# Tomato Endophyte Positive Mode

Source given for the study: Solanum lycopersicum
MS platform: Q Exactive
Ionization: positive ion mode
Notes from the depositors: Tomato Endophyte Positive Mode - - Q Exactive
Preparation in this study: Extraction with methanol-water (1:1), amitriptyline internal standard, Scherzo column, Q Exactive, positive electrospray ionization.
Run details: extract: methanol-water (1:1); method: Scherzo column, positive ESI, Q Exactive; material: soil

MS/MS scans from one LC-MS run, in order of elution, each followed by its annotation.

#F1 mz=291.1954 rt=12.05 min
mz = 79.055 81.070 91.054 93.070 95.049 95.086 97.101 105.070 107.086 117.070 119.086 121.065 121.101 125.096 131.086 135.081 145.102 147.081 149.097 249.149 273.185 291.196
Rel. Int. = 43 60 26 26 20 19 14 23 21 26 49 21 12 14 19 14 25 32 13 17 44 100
label = [C6H7+] [C6H9+] [C7H7+] [C7H9+ (C11H18O3 lost)] [C6H7O+ (C12H20O2 lost)] [C7H11+ (C11H16O3 lost)] [C7H13+ (C11H14O3 lost)] [C8H9+ (C10H18O3 lost)] [C8H11+ (C10H16O3 lost)] [C9H9+ (C9H18O3 lost)] [C9H11+ (C9H16O3 lost)] [C8H9O+ (C10H18O2 lost)] [C9H13+ (C9H14O3 lost)] [C8H13O+ (C10H14O2 lost)] [C10H11+ (C8H16O3 lost)] [C9H11O+ (C9H16O2 lost)] [C11H13+ (C7H14O3 lost)] [C10H11O+ (C8H16O2 lost)] - [C15H21O3+ (C3H6 lost)] [C18H25O2+ (H2O lost)] [C18H27O3+ precursor]
Call: Level 3: related to the [M+H]+ ion of Rupestonic acid, C=C(C(=O)O)C1CCC(C)C2CC(=O)C(C)=C2C1, with +C3H6 (+42.0470 Da). Likely C18H26O3, observed as [M+H]+. The link is tentative.

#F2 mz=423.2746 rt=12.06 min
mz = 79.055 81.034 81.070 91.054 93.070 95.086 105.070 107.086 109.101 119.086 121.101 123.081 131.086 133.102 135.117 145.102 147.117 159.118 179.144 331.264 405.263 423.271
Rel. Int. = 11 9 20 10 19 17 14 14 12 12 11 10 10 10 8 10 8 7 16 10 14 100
label = [C6H7+] - [C6H9+] [C7H7+] [C7H9+] [C7H11+] [C8H9+] [C8H11+] [C8H13+] [C9H11+] [C9H13+] [C8H11O+] [C10H11+] [C10H13+] [C10H15+] [C11H13+] [C11H15+] [C12H15+] [C12H19O+] [C22H35O2+ (C2H4O4 lost)] [C24H37O5+ (H2O lost)] [C24H39O6+ precursor]
Call: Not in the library, but it fragments like Muronic acid (C=C1C(=O)OC(CCCCCCCCCCCCCC(C)=O)C1C(=O)O) offset by +56.0262 = +C3H4O. That gives C24H38O6 ([M+H]+). Treat the relationship as a lead only.

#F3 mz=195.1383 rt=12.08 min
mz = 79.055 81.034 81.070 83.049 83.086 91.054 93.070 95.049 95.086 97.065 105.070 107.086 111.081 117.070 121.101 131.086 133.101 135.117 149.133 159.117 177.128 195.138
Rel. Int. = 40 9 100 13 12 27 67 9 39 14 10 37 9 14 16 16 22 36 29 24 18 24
label = [C6H7+ (C6H12O2 lost)] [C5H5O+ (C7H14O lost)] [C6H9+ (C6H10O2 lost)] [C5H7O+ (C7H12O lost)] [C6H11+ (C6H8O2 lost)] [C7H7+ (C5H12O2 lost)] [C7H9+ (C5H10O2 lost)] [C6H7O+ (C6H12O lost)] [C7H11+ (C5H8O2 lost)] [C6H9O+ (C6H10O lost)] [C8H9+ (C4H10O2 lost)] [C8H11+ (C4H8O2 lost)] [C7H11O+ (C5H8O lost)] [C9H9+ (C3H10O2 lost)] [C9H13+ (C3H6O2 lost)] [C10H11+ (C2H8O2 lost)] [C10H13+ (C2H6O2 lost)] [C10H15+ (C2H4O2 lost)] [C11H17+ (CH2O2 lost)] [C12H15+ (2 H2O lost)] [C12H17O+ (H2O lost)] [C12H19O2+ precursor]
Call: Ion formula C12H19O2+; adduct and structure open. May be an in-source fragment.

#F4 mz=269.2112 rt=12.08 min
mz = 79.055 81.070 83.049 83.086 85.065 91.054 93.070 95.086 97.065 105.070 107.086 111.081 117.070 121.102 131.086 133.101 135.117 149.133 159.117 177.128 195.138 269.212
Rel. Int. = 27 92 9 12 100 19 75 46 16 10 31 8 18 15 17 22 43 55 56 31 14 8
label = [C6H7+ (C10H22O3 lost)] [C6H9+ (C10H20O3 lost)] [C5H7O+ (C11H22O2 lost)] [C6H11+ (C10H18O3 lost)] [C5H9O+ (C11H20O2 lost)] [C7H7+ (C9H22O3 lost)] [C7H9+ (C9H20O3 lost)] [C7H11+ (C9H18O3 lost)] [C6H9O+ (C10H20O2 lost)] [C8H9+ (C8H20O3 lost)] [C8H11+ (C8H18O3 lost)] [C7H11O+ (C9H18O2 lost)] [C9H9+ (C7H20O3 lost)] [C9H13+ (C7H16O3 lost)] [C10H11+ (C6H18O3 lost)] [C10H13+ (C6H16O3 lost)] [C10H15+ (C6H14O3 lost)] [C11H17+ (C5H12O3 lost)] - - [C12H19O2+ (C4H10O lost)] [C16H29O3+ precursor]
Call: Best ion formula, uncertain: C16H29O3+.

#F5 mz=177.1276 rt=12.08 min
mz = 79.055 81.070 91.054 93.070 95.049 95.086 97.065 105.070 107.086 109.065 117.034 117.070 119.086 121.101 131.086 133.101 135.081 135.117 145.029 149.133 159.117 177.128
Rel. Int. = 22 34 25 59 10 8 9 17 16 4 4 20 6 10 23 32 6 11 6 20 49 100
label = [C6H7+ (C6H10O lost)] [C6H9+ (C6H8O lost)] [C7H7+ (C5H10O lost)] [C7H9+ (C5H8O lost)] [C6H7O+ (C6H10 lost)] [C7H11+ (C5H6O lost)] [C6H9O+ (C6H8 lost)] [C8H9+ (C4H8O lost)] [C8H11+ (C4H6O lost)] [C7H9O+ (C5H8 lost)] - [C9H9+ (C3H8O lost)] [C9H11+ (C3H6O lost)] [C9H13+ (C3H4O lost)] [C10H11+ (C2H6O lost)] [C10H13+ (C2H4O lost)] [C9H11O+ (C3H6 lost)] [C10H15+ (C2H2O lost)] - [C11H17+ (CO lost)] [C12H15+ (H2O lost)] [C12H17O+ precursor]
Call: Ion formula C12H17O+; adduct and structure open.

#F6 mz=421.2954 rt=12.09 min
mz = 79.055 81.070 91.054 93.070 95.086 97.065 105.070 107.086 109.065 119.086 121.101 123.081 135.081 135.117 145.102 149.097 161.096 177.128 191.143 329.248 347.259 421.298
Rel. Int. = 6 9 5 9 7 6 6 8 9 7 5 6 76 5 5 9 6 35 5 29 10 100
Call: Not annotated.

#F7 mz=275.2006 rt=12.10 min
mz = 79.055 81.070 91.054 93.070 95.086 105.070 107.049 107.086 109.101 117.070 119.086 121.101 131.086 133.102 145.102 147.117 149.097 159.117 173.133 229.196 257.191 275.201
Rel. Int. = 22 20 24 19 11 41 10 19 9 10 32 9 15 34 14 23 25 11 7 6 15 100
label = [C6H7+ (C12H20O2 lost)] [C6H9+ (C12H18O2 lost)] [C7H7+ (C11H20O2 lost)] [C7H9+ (C11H18O2 lost)] [C7H11+ (C11H16O2 lost)] [C8H9+ (C10H18O2 lost)] [C7H7O+ (C11H20O lost)] [C8H11+ (C10H16O2 lost)] [C8H13+ (C10H14O2 lost)] [C9H9+ (C9H18O2 lost)] [C9H11+ (C9H16O2 lost)] [C9H13+ (C9H14O2 lost)] [C10H11+ (C8H16O2 lost)] [C10H13+ (C8H14O2 lost)] [C11H13+ (C7H14O2 lost)] [C11H15+ (C7H12O2 lost)] [C10H13O+ (C8H14O lost)] [C12H15+ (C6H12O2 lost)] [C13H17+ (C5H10O2 lost)] [C17H25+ (CH2O2 lost)] [C18H25O+ (H2O lost)] [C18H27O2+ precursor]
Call: Ion formula C18H27O2+; adduct and structure open.

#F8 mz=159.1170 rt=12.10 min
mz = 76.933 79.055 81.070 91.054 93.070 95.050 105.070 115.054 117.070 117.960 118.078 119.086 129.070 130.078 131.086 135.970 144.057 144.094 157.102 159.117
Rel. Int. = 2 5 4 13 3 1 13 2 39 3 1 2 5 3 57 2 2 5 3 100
label = - [C6H7+ (C6H8 lost)] [C6H9+ (C6H6 lost)] [C7H7+ (C5H8 lost)] [C7H9+ (C5H6 lost)] - [C8H9+ (C4H6 lost)] - [C9H9+ (C3H6 lost)] - - - [C10H9+ (C2H6 lost)] - [C10H11+ (C2H4 lost)] - - - - [C12H15+ precursor]
Call: Ion formula C12H15+; adduct and structure open.

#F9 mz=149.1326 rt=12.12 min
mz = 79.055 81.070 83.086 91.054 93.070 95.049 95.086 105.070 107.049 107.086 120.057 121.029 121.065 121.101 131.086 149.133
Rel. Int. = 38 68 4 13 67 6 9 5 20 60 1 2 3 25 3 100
label = [C6H7+ (C5H10 lost)] [C6H9+ (C5H8 lost)] [C6H11+ (C5H6 lost)] [C7H7+ (C4H10 lost)] [C7H9+ (C4H8 lost)] - [C7H11+ (C4H6 lost)] [C8H9+ (C3H8 lost)] - [C8H11+ (C3H6 lost)] - - - [C9H13+ (C2H4 lost)] - [C11H17+ precursor]
Call: Ion formula C11H17+; adduct and structure open.

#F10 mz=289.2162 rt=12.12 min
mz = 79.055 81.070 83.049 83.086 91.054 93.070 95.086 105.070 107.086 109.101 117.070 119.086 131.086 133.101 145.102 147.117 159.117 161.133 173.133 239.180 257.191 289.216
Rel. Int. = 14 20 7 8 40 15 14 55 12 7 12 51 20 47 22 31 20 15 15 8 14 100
label = [C6H7+] [C6H9+] [C5H7O+] [C6H11+] [C7H7+ (C12H22O2 lost)] [C7H9+ (C12H20O2 lost)] [C7H11+ (C12H18O2 lost)] [C8H9+ (C11H20O2 lost)] [C8H11+ (C11H18O2 lost)] [C8H13+ (C11H16O2 lost)] [C9H9+ (C10H20O2 lost)] [C9H11+ (C10H18O2 lost)] [C10H11+ (C9H18O2 lost)] [C10H13+ (C9H16O2 lost)] [C11H13+ (C8H16O2 lost)] [C11H15+ (C8H14O2 lost)] [C12H15+ (C7H14O2 lost)] [C12H17+ (C7H12O2 lost)] [C13H17+ (C6H12O2 lost)] [C18H23+ (CH6O2 lost)] [C18H25O+ (CH4O lost)] [C19H29O2+ precursor]
Call: Ion formula C19H29O2+; adduct and structure open.

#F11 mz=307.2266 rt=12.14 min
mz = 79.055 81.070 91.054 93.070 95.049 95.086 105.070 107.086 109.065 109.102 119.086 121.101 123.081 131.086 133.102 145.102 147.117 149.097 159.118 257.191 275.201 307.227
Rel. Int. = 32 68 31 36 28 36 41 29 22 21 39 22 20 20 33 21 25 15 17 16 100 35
label = [C6H7+] [C6H9+] [C7H7+] [C7H9+] [C6H7O+] [C7H11+] [C8H9+] [C8H11+] [C7H9O+ (C12H22O2 lost)] [C8H13+ (C11H18O3 lost)] [C9H11+ (C10H20O3 lost)] [C9H13+ (C10H18O3 lost)] [C8H11O+ (C11H20O2 lost)] [C10H11+ (C9H20O3 lost)] [C10H13+ (C9H18O3 lost)] [C11H13+ (C8H18O3 lost)] [C11H15+ (C8H16O3 lost)] [C10H13O+ (C9H18O2 lost)] [C12H15+ (C7H16O3 lost)] [C18H25O+ (CH6O2 lost)] [C18H27O2+ (CH4O lost)] [C19H31O3+ precursor]
Call: Ion formula C19H31O3+; adduct and structure open.

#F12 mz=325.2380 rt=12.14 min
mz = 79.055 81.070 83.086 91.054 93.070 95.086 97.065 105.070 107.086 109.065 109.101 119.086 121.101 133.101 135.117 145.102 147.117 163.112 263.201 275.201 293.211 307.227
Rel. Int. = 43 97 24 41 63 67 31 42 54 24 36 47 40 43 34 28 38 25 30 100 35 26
label = [C6H7+] [C6H9+] [C6H11+] [C7H7+] [C7H9+] [C7H11+] [C6H9O+] [C8H9+] [C8H11+] [C7H9O+] [C8H13+] [C9H11+] [C9H13+] [C10H13+ (C9H20O4 lost)] [C10H15+ (C9H18O4 lost)] [C11H13+ (C8H20O4 lost)] [C11H15+ (C8H18O4 lost)] [C11H15O+ (C8H18O3 lost)] [C17H27O2+ (C2H6O2 lost)] [C18H27O2+ (CH6O2 lost)] [C18H29O3+ (CH4O lost)] [C19H31O3+ (H2O lost)]
Call: Ion formula C19H33O4+; adduct and structure open.

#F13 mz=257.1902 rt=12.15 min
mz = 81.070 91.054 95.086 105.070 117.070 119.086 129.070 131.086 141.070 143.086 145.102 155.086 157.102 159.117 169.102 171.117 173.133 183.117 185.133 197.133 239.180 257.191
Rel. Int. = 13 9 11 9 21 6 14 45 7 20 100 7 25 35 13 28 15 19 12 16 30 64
label = [C6H9+ (C12H16O lost)] [C7H7+ (C11H18O lost)] [C7H11+ (C11H14O lost)] [C8H9+ (C10H16O lost)] [C9H9+ (C9H16O lost)] [C9H11+ (C9H14O lost)] [C10H9+ (C8H16O lost)] [C10H11+ (C8H14O lost)] [C11H9+ (C7H16O lost)] [C11H11+ (C7H14O lost)] [C11H13+ (C7H12O lost)] [C12H11+ (C6H14O lost)] [C12H13+ (C6H12O lost)] [C12H15+ (C6H10O lost)] [C13H13+ (C5H12O lost)] [C13H15+ (C5H10O lost)] [C13H17+ (C5H8O lost)] [C14H15+ (C4H10O lost)] [C14H17+ (C4H8O lost)] [C15H17+ (C3H8O lost)] [C18H23+ (H2O lost)] [C18H25O+ precursor]
Call: Ion formula C18H25O+; adduct and structure open.

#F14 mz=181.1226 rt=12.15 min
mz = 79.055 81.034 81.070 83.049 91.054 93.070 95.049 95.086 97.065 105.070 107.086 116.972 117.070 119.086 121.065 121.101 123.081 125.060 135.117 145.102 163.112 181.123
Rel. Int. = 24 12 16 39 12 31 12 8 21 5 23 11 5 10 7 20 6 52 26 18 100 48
label = [C6H7+ (C5H10O2 lost)] [C5H5O+ (C6H12O lost)] [C6H9+ (C5H8O2 lost)] [C5H7O+ (C6H10O lost)] [C7H7+ (C4H10O2 lost)] [C7H9+ (C4H8O2 lost)] [C6H7O+ (C5H10O lost)] [C7H11+ (C4H6O2 lost)] [C6H9O+ (C5H8O lost)] [C8H9+ (C3H8O2 lost)] [C8H11+ (C3H6O2 lost)] - [C9H9+ (C2H8O2 lost)] [C9H11+ (C2H6O2 lost)] [C8H9O+ (C3H8O lost)] [C9H13+ (C2H4O2 lost)] [C8H11O+ (C3H6O lost)] [C7H9O2+ (C4H8 lost)] [C10H15+ (CH2O2 lost)] [C11H13+ (2 H2O lost)] [C11H15O+ (H2O lost)] [C11H17O2+ precursor]
Call: Ion formula C11H17O2+; adduct and structure open.

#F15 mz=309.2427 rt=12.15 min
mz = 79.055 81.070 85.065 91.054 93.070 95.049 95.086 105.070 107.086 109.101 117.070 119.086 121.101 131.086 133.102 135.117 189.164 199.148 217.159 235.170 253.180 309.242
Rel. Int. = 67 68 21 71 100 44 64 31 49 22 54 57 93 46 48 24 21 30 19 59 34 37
label = [C6H7+] [C6H9+] [C5H9O+] [C7H7+] [C7H9+] [C6H7O+] [C7H11+] [C8H9+] [C8H11+] [C8H13+] [C9H9+ (C10H24O3 lost)] [C9H11+ (C10H22O3 lost)] [C9H13+ (C10H20O3 lost)] [C10H11+ (C9H22O3 lost)] [C10H13+ (C9H20O3 lost)] [C10H15+ (C9H18O3 lost)] [C14H21+ (C5H12O3 lost)] - - [C15H23O2+ (C4H10O lost)] [C15H25O3+ (C4H8 lost)] [C19H33O3+ precursor]
Call: Ion formula C19H33O3+; adduct and structure open.

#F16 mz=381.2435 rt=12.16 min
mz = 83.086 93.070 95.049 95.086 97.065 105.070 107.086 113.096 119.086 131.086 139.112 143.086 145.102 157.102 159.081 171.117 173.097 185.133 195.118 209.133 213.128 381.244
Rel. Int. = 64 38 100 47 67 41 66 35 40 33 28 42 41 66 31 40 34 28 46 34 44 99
label = [C6H11+] [C7H9+] [C6H7O+] [C7H11+] [C6H9O+] [C8H9+] [C8H11+] [C7H13O+] [C9H11+] [C10H11+] [C9H15O+] [C11H11+] [C11H13+] [C12H13+] [C11H11O+] [C13H15+] [C12H13O+] [C14H17+ (C11H16O3 lost)] [C15H15+ (C10H18O3 lost)] [C16H17+ (C9H16O3 lost)] [C15H17O+ (C10H16O2 lost)] [C25H33O3+ precursor]
Call: Ion formula C25H33O3+; adduct and structure open.

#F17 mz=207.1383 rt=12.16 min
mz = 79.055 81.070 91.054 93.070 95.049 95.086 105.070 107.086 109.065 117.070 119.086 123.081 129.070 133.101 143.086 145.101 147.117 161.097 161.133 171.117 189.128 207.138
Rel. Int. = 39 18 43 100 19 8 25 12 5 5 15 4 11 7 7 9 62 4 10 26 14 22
label = [C6H7+ (C7H12O2 lost)] [C6H9+ (C7H10O2 lost)] [C7H7+ (C6H12O2 lost)] [C7H9+ (C6H10O2 lost)] [C6H7O+ (C7H12O lost)] [C7H11+ (C6H8O2 lost)] [C8H9+ (C5H10O2 lost)] [C8H11+ (C5H8O2 lost)] [C7H9O+ (C6H10O lost)] [C9H9+ (C4H10O2 lost)] [C9H11+ (C4H8O2 lost)] - [C10H9+ (C3H10O2 lost)] [C10H13+ (C3H6O2 lost)] [C11H11+ (C2H8O2 lost)] [C11H13+ (C2H6O2 lost)] [C11H15+ (C2H4O2 lost)] - [C12H17+ (CH2O2 lost)] [C13H15+ (2 H2O lost)] [C13H17O+ (H2O lost)] [C13H19O2+ precursor]
Call: Ion formula C13H19O2+; adduct and structure open.

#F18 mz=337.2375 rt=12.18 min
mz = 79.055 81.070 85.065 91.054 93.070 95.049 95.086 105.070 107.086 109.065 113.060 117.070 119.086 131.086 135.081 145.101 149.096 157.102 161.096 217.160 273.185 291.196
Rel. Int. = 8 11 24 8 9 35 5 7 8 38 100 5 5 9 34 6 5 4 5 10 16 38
label = [C6H7+] [C6H9+] [C5H9O+] [C7H7+] [C7H9+] [C6H7O+] [C7H11+] [C8H9+] [C8H11+] [C7H9O+] [C6H9O2+] [C9H9+] [C9H11+] [C10H11+] [C9H11O+] [C11H13+ (C9H20O4 lost)] [C10H13O+ (C10H20O3 lost)] [C12H13+ (C8H20O4 lost)] [C11H13O+ (C9H20O3 lost)] [C15H21O+ (C5H12O3 lost)] [C18H25O2+ (C2H8O2 lost)] [C18H27O3+ (C2H6O lost)]
Call: Ion formula C20H33O4+; adduct and structure open.

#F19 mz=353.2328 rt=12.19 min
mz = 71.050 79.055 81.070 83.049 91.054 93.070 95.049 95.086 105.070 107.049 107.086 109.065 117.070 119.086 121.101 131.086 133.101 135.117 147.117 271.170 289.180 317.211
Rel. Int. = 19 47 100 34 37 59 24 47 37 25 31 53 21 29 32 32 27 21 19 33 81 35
label = [C4H7O+] [C6H7+] [C6H9+] [C5H7O+] [C7H7+] [C7H9+] [C6H7O+] [C7H11+] [C8H9+] [C7H7O+] [C8H11+] [C7H9O+] [C9H9+] [C9H11+] [C9H13+] [C10H11+] [C10H13+] [C10H15+] [C11H15+] [C18H23O2+ (C2H10O3 lost)] [C18H25O3+ (C2H8O2 lost)] [C20H29O3+ (2 H2O lost)]
Call: Ion formula C20H33O5+; adduct and structure open.

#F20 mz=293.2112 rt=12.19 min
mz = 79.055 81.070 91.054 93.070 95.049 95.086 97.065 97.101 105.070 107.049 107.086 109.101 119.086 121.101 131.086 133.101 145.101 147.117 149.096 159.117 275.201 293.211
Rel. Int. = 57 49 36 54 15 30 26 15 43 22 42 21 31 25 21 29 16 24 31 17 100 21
label = [C6H7+] [C6H9+] [C7H7+] [C7H9+] [C6H7O+ (C12H22O2 lost)] [C7H11+ (C11H18O3 lost)] [C6H9O+ (C12H20O2 lost)] [C7H13+ (C11H16O3 lost)] [C8H9+ (C10H20O3 lost)] [C7H7O+ (C11H22O2 lost)] [C8H11+ (C10H18O3 lost)] [C8H13+ (C10H16O3 lost)] [C9H11+ (C9H18O3 lost)] [C9H13+ (C9H16O3 lost)] [C10H11+ (C8H18O3 lost)] [C10H13+ (C8H16O3 lost)] [C11H13+ (C7H16O3 lost)] [C11H15+ (C7H14O3 lost)] [C10H13O+ (C8H16O2 lost)] [C12H15+ (C6H14O3 lost)] [C18H27O2+ (H2O lost)] [C18H29O3+ precursor]
Call: Ion formula C18H29O3+; adduct and structure open.

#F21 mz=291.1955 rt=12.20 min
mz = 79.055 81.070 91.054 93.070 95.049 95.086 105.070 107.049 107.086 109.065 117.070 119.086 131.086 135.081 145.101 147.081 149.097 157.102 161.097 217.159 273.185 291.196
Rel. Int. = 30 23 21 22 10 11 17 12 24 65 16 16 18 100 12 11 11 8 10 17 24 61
label = [C6H7+] [C6H9+] [C7H7+] [C7H9+ (C11H18O3 lost)] [C6H7O+ (C12H20O2 lost)] [C7H11+ (C11H16O3 lost)] [C8H9+ (C10H18O3 lost)] - [C8H11+ (C10H16O3 lost)] [C7H9O+ (C11H18O2 lost)] [C9H9+ (C9H18O3 lost)] [C9H11+ (C9H16O3 lost)] [C10H11+ (C8H16O3 lost)] [C9H11O+ (C9H16O2 lost)] [C11H13+ (C7H14O3 lost)] [C10H11O+ (C8H16O2 lost)] - [C12H13+ (C6H14O3 lost)] [C11H13O+ (C7H14O2 lost)] - [C18H25O2+ (H2O lost)] [C18H27O3+ precursor]
Call: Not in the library, but it fragments like Rupestonic acid (C=C(C(=O)O)C1CCC(C)C2CC(=O)C(C)=C2C1) offset by +42.0470 = +C3H6. So [M+H]+ of C18H26O3. Treat the relationship as a lead only. May be an in-source fragment of F18.

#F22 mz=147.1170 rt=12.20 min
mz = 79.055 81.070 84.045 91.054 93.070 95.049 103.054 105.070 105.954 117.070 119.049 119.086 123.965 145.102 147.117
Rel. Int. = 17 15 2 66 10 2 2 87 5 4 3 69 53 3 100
label = [C6H7+ (C5H8 lost)] [C6H9+ (C5H6 lost)] - [C7H7+ (C4H8 lost)] [C7H9+ (C4H6 lost)] - - [C8H9+ (C3H6 lost)] - [C9H9+ (C2H6 lost)] - [C9H11+ (C2H4 lost)] - - [C11H15+ precursor]
Call: Ion formula C11H15+; adduct and structure open. Possibly an in-source product of F17.

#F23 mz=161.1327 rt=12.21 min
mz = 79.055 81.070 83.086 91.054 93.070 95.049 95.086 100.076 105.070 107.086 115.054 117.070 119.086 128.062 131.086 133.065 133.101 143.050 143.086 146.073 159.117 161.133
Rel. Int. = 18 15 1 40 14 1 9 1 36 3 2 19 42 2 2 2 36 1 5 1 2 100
label = [C6H7+ (C6H10 lost)] [C6H9+ (C6H8 lost)] - [C7H7+ (C5H10 lost)] [C7H9+ (C5H8 lost)] - [C7H11+ (C5H6 lost)] - [C8H9+ (C4H8 lost)] [C8H11+ (C4H6 lost)] - [C9H9+ (C3H8 lost)] [C9H11+ (C3H6 lost)] - [C10H11+ (C2H6 lost)] - [C10H13+ (C2H4 lost)] - - - - [C12H17+ precursor]
Call: Ion formula C12H17+; adduct and structure open.

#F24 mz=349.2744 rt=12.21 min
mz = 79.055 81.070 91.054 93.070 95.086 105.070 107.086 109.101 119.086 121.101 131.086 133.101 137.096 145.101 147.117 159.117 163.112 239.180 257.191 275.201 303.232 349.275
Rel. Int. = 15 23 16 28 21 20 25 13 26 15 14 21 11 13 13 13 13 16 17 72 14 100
label = [C6H7+] [C6H9+] [C7H7+] [C7H9+] [C7H11+] [C8H9+] [C8H11+] [C8H13+] [C9H11+] [C9H13+] [C10H11+] [C10H13+] [C9H13O+] [C11H13+] [C11H15+] [C12H15+ (C10H22O3 lost)] [C11H15O+ (C11H22O2 lost)] - - [C18H27O2+ (C4H10O lost)] [C20H31O2+ (C2H6O lost)] [C22H37O3+ precursor]
Call: Best ion formula, uncertain: C22H37O3+.

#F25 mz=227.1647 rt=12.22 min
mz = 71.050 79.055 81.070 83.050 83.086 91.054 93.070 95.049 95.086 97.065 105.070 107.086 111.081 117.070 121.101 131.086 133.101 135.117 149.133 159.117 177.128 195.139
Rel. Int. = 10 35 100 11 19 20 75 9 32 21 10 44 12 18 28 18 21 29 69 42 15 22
label = [C4H7O+ (C9H16O2 lost)] [C6H7+ (C7H16O3 lost)] [C6H9+ (C7H14O3 lost)] [C5H7O+ (C8H16O2 lost)] [C6H11+ (C7H12O3 lost)] [C7H7+ (C6H16O3 lost)] [C7H9+ (C6H14O3 lost)] [C6H7O+ (C7H16O2 lost)] [C7H11+ (C6H12O3 lost)] [C6H9O+ (C7H14O2 lost)] [C8H9+ (C5H14O3 lost)] [C8H11+ (C5H12O3 lost)] [C7H11O+ (C6H12O2 lost)] [C9H9+ (C4H14O3 lost)] [C9H13+ (C4H10O3 lost)] [C10H11+ (C3H12O3 lost)] [C10H13+ (C3H10O3 lost)] [C10H15+ (C3H8O3 lost)] [C11H17+ (C2H6O3 lost)] [C12H15+ (CH8O3 lost)] [C12H17O+ (CH6O2 lost)] [C12H19O2+ (CH4O lost)]
Call: Ion formula C13H23O3+; adduct and structure open.
